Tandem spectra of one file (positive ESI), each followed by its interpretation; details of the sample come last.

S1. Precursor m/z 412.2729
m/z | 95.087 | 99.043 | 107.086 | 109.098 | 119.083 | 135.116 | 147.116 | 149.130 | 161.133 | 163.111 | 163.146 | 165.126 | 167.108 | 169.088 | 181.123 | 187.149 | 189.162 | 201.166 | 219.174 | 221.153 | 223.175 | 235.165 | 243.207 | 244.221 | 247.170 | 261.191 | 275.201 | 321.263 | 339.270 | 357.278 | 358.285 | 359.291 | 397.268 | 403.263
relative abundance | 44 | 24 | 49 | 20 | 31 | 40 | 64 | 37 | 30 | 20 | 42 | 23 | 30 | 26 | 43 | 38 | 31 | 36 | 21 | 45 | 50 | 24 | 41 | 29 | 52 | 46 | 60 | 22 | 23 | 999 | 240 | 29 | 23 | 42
No confident match or formula. Eluted at 357 s.

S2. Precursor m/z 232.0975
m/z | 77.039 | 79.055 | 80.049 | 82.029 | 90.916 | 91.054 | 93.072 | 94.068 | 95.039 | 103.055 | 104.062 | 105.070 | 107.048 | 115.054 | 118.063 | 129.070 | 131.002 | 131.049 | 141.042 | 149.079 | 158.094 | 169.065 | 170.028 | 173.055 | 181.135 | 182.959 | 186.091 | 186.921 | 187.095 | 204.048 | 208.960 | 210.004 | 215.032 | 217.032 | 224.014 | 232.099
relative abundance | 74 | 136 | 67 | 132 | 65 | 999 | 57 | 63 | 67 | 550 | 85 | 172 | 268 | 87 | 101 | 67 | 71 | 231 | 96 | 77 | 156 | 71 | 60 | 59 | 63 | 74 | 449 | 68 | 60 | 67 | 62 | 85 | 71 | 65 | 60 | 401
Ion C13H14NO3+, likely [M+H]+ of C13H13NO3; structure open. (p = 0.95). Eluted at 175 s.
Candidates for C13H13NO3 [M+H]+, with the chance of each: 0.06 6-[(1S)-1-amino-2-phenylethyl]-4-hydroxypyran-2-one, NC(Cc1ccccc1)c1cc(O)cc(=O)o1 | 0.05 2-(hydroxymethyl)-5-phenylmethoxy-1H-pyridin-4-one, O=c1cc(CO)[nH]cc1OCc1ccccc1 | 0.89 not listed

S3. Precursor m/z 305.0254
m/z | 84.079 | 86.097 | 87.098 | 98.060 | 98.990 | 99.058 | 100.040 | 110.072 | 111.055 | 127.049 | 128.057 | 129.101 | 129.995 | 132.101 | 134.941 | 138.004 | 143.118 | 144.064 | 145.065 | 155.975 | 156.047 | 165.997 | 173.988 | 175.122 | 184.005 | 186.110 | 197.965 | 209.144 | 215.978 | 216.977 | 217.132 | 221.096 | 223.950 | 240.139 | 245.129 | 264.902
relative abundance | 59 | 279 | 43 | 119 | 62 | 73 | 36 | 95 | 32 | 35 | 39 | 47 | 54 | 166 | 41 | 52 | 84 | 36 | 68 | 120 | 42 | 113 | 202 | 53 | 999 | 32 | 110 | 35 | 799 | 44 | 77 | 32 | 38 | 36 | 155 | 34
Ion C10H13N2O5S2+, likely [M+H]+ of C10H12N2O5S2; structure open. Likely class: Carboxylic acids and derivatives. (p = 0.92). Eluted at 110 s.
Candidates for C10H12N2O5S2 [M+H]+, with the chance of each: 0.22 NC(CSCCC(=O)c1nc(C(=O)O)cs1)C(=O)O (in silico) | 0.78 not listed

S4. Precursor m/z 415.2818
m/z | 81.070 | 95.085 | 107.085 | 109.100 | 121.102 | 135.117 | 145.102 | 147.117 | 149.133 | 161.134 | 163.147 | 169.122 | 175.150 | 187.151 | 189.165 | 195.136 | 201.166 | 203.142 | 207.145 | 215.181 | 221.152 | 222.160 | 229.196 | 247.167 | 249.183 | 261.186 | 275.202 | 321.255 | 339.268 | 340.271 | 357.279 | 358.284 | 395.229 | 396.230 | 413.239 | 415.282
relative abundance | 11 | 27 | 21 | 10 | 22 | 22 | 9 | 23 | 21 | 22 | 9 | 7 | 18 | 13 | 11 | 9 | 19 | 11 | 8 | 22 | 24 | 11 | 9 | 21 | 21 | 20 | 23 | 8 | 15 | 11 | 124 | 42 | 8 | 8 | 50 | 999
ChenoDeoxyCholic acid, CC(CCC(=O)O)C1CCC2C3C(O)CC4CC(O)CCC4(C)C3CCC12C or a close isomer (C24H40O4, [M+Na]+). Likely class: Steroids and steroid derivatives. (p = 0.92). Eluted at 355 s.
Candidates for C24H40O4 [M+Na]+, with the chance of each: 0.30 Deoxycholic acid, CC(CCC(=O)O)C1CCC2C3CCC4CC(O)CCC4(C)C3CC(O)C12C | 0.06 ChenoDeoxyCholic acid, CC(CCC(=O)O)C1CCC2C3C(O)CC4CC(O)CCC4(C)C3CCC12C | 0.05 CC(CCC(=O)O)C1CCC2C3CCC4CC(O)CCC4(C)C3C(O)CC12C | 0.03 Hyodeoxycholic acid, CC(CCC(=O)O)C1CCC2C3CC(O)C4CC(O)CCC4(C)C3CCC12C | 0.56 not listed

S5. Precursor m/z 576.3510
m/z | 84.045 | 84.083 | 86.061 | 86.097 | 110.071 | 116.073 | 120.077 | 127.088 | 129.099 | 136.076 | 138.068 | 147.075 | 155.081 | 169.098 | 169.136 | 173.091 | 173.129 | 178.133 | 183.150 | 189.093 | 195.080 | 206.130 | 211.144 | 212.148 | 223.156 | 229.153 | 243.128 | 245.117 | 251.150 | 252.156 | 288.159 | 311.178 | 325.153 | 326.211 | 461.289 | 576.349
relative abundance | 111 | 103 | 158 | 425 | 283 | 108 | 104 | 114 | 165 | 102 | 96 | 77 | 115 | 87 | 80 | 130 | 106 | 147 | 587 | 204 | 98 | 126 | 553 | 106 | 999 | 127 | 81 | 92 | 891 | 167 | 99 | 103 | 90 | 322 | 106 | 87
Ion C28H46N7O6+, likely [M+H]+ of C28H45N7O6; structure open. Likely class: Polypeptides. (p = 0.92). Eluted at 151 s.
Candidates for C28H45N7O6 [M+H]+, with the chance of each: 0.30 CC(C)CC(NC(=O)C1CCCN1C(=O)C(CC(C)C)NC(=O)C(N)Cc1cnc[nH]1)C(=O)N1CCCC1C(=O)O | 0.04 CCC(C)C(NC(=O)C1CCCN1C(=O)C(NC(=O)C(N)Cc1cnc[nH]1)C(C)CC)C(=O)N1CCCC1C(=O)O (in silico) | 0.03 CCC(C)C(NC(=O)C(N)Cc1cnc[nH]1)C(=O)N1CCCC1C(=O)NC(CC(C)C)C(=O)N1CCCC1C(=O)O (in silico) | 0.63 not listed

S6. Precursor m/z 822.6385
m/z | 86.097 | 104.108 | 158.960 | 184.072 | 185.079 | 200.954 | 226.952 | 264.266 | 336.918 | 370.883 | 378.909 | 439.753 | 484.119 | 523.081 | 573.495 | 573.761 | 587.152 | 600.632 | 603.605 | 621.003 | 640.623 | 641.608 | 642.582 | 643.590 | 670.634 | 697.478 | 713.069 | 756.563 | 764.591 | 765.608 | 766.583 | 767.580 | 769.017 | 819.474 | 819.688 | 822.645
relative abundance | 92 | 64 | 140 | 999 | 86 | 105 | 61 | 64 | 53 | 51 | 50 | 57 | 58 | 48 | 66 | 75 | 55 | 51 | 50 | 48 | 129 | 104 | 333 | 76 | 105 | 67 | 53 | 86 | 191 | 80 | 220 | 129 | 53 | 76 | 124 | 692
ether phosphatidylcholine; PC O-40:5; C48H88NO7P; [M+H]+. Eluted at 407 s.

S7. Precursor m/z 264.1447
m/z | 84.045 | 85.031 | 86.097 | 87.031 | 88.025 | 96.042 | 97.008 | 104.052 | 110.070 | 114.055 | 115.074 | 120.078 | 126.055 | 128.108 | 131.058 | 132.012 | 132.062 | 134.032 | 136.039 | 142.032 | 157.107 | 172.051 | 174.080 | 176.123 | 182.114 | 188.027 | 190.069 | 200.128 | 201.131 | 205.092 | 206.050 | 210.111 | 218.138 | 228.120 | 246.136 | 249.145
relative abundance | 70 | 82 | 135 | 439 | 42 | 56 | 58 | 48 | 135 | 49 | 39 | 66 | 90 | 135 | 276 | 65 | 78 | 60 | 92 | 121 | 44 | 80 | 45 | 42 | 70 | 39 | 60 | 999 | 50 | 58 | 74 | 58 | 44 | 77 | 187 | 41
Ion C11H22NO6+, likely [M+H]+ of C11H21NO6; structure open. Likely class: Carboxylic acids and derivatives. (p = 0.91). Eluted at 57 s.
Candidates for C11H21NO6 [M+H]+, with the chance of each: 0.19 CC(C)CC(NCC(=O)C(O)C(O)CO)C(=O)O | 0.16 CC(C)CC(NCC1(O)OCC(O)C1O)C(=O)O (in silico) | 0.65 not listed

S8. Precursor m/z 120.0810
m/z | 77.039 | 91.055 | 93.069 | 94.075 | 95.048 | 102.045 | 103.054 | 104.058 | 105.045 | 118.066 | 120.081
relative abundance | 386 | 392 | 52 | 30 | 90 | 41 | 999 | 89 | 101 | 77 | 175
Ion formula C8H10N+; adduct and structure open. (p = 1.00). Eluted at 61 s.

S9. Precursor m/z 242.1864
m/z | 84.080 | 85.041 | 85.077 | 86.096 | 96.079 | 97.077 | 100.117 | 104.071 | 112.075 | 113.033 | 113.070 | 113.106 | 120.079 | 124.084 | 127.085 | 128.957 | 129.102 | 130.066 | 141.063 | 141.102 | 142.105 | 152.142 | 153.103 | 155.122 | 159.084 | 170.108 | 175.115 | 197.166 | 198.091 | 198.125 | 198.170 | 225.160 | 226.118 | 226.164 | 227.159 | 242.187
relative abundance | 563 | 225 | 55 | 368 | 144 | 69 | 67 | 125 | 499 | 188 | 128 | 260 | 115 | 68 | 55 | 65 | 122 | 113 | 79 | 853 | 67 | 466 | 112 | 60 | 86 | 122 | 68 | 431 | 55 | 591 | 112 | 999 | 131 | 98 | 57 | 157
Ion C12H24N3O2+, likely [M+H]+ of C12H23N3O2; structure open. Likely class: Carboxylic acids and derivatives. (p = 0.82). Eluted at 76 s.
Candidates for C12H23N3O2 [M+H]+, with the chance of each: 0.27 3-(4-aminobutyl)-6-(2-methylpropyl)piperazine-2,5-dione, CC(C)CC1NC(=O)C(CCCCN)NC1=O | 0.08 3-(4-aminobutyl)-6-[(2S)-butan-2-yl]piperazine-2,5-dione, CCC(C)C1NC(=O)C(CCCCN)NC1=O (in silico) | 0.65 not listed

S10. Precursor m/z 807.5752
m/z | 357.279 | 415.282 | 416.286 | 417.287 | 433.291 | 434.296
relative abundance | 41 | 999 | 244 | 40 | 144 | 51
Ion formula C48H80NaO8+; adduct and structure open. Likely class: Steroids and steroid derivatives. (p = 1.00). Eluted at 352 s.

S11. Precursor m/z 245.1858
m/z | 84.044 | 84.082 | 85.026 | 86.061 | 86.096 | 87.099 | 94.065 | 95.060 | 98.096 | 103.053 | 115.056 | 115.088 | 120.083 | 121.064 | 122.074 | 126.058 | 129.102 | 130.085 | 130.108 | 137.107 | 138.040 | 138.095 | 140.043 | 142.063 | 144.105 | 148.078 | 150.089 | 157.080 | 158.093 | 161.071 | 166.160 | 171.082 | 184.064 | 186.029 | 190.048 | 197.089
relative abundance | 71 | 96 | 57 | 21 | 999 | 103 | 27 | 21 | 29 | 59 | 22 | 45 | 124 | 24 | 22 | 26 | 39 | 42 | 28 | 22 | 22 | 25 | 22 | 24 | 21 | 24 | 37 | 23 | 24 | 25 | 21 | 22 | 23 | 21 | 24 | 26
Ion C12H25N2O3+, likely [M+H]+ of C12H24N2O3; structure open. Likely class: Carboxylic acids and derivatives. (p = 0.93). Eluted at 144 s.
Candidates for C12H24N2O3 [M+H]+, with the chance of each: 0.07 Leucylleucine, CC(C)CC(N)C(=O)NC(CC(C)C)C(=O)O | 0.03 H-Leu-Ile-OH, CCC(C)C(NC(=O)C(N)CC(C)C)C(=O)O | 0.90 not listed

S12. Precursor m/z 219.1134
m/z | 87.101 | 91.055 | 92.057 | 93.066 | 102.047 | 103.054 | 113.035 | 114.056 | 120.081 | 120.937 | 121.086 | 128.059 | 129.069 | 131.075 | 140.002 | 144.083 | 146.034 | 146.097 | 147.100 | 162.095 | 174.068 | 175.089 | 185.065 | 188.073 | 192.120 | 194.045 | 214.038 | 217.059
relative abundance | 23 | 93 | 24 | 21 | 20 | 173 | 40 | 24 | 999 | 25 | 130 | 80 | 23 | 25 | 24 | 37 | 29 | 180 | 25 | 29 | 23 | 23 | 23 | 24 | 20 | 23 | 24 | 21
Ion C12H15N2O2+, likely [M+H]+ of C12H14N2O2; structure open. Likely class: Carboxylic acids and derivatives. (p = 0.95). Eluted at 153 s.
Candidates for C12H14N2O2 [M+H]+, with the chance of each: 0.45 Cyclo(L-Phe-Ala), CC1NC(=O)C(Cc2ccccc2)NC1=O | 0.55 not listed

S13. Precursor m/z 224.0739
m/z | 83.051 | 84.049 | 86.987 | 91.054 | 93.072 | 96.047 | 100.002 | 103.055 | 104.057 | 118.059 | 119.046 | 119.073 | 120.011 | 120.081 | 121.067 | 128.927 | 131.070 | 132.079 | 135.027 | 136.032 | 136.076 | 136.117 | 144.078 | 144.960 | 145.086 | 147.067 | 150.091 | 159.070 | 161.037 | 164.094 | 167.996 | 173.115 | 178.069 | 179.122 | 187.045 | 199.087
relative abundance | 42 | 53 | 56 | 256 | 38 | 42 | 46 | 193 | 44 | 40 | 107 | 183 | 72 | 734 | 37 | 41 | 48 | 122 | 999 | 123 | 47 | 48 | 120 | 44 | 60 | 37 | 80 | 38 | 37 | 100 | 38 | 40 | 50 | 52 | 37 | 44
Ion C11H14NO2S+, likely [M+H]+ of C11H13NO2S; structure open. Likely class: Carboxylic acids and derivatives. (p = 0.95). Eluted at 156 s.
Candidates for C11H13NO2S [M+H]+, with the chance of each: 0.48 2-benzyl-1,3-thiazolidine-4-carboxylic acid, O=C(O)C1CSC(Cc2ccccc2)N1 | 0.04 O=C(O)C(CS)N=CCc1ccccc1 (in silico) | 0.48 not listed

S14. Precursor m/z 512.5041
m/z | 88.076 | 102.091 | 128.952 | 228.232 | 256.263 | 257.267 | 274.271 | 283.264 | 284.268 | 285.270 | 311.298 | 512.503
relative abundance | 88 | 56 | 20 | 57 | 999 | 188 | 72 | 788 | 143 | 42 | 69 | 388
Ion formula C32H66NO3+; adduct and structure open. (p = 0.99). Eluted at 405 s.

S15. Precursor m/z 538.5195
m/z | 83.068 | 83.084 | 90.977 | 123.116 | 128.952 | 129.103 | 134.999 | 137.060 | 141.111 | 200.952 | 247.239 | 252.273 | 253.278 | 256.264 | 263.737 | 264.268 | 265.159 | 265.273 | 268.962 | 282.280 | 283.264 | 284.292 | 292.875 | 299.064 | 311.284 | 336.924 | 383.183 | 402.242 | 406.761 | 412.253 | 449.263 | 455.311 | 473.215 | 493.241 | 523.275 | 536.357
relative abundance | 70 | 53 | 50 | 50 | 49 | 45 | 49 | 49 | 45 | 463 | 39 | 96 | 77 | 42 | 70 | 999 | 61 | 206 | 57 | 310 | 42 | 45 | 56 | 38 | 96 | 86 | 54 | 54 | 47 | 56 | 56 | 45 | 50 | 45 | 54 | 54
Lipid: Cer 18:1;O2/16:0 (C34H67NO3, [M+H]+). Eluted at 389 s.

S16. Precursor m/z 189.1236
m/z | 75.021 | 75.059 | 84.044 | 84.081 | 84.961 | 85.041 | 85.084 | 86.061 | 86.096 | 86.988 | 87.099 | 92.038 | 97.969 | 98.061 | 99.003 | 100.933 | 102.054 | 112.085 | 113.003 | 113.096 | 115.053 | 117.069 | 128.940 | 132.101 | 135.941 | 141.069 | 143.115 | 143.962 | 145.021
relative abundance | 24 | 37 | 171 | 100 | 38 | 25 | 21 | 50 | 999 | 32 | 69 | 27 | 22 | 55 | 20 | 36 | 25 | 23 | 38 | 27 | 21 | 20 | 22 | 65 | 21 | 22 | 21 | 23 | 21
Ion C8H17N2O3+, likely [M+H]+ of C8H16N2O3; structure open. Likely class: Carboxylic acids and derivatives. (p = 0.98). Eluted at 68 s.

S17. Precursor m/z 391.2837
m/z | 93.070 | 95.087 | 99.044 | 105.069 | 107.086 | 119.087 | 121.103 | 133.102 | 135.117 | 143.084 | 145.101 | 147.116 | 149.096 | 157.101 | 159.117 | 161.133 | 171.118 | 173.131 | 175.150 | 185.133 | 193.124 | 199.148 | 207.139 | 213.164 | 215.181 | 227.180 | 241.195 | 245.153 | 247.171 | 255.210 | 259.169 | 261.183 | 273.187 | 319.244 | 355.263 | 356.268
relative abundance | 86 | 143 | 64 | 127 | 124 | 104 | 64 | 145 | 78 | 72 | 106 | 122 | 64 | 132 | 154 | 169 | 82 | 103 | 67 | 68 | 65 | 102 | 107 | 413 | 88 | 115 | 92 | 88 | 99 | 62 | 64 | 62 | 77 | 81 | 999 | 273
cholic acid, C24H40O5, [M+H-H2O]+, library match (level 2). SMILES CC(CCC(=O)O)C1CCC2C3C(O)CC4CC(O)CCC4(C)C3CC(O)C12C The spectrum does not separate it from CC(CCC(=O)O)C1CCC2(O)C3C(O)CC4CC(O)CCC4(C)C3CCC12C. Belongs to Steroids and steroid derivatives. Eluted at 290 s.

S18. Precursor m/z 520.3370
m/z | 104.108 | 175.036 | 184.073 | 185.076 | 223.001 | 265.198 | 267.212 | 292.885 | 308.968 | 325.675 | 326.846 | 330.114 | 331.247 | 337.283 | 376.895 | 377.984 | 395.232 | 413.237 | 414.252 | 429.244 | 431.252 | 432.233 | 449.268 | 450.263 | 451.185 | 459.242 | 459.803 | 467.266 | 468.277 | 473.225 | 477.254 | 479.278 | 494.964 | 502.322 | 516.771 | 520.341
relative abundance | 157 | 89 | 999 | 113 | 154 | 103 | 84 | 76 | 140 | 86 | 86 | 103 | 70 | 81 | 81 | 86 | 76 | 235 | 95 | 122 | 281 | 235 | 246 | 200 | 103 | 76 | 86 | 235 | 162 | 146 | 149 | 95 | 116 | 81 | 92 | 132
lysophosphatidylcholine; LPC 18:2; C26H50NO7P; [M+H]+. Eluted at 363 s.

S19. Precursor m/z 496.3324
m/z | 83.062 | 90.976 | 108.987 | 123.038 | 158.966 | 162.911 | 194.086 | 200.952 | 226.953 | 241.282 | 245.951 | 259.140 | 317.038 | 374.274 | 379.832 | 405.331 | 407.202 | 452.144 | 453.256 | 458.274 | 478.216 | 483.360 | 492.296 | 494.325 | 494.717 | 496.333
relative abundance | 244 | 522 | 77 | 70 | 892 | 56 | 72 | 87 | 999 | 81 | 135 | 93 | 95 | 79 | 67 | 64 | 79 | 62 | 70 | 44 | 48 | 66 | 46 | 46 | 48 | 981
Unassigned. Eluted at 406 s.

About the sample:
Instrument: maXis
Medium: fecal culture medium with bile salts
Run type: medium control
Time: 72 h anaerobic incubation
Extract: methanol
Strain: Bifidobacterium adolescentis L2_32
Method: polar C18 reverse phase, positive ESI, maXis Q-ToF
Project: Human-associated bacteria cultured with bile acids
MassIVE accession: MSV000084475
